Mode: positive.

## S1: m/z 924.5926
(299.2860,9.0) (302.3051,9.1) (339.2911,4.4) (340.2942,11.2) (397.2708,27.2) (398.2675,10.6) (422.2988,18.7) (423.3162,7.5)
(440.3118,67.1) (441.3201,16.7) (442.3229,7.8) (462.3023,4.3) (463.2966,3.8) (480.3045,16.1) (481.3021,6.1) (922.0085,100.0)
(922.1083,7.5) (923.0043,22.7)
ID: No confident match or formula. RT 6.8 min.

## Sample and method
Source: Homo sapiens
Mass spectrometer: maXis
Clinical group: cystic fibrosis
Material: sputum
Extract: ethyl acetate and methanol
Method: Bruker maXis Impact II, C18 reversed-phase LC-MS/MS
Study: Longitudinal CF Sputum Samples
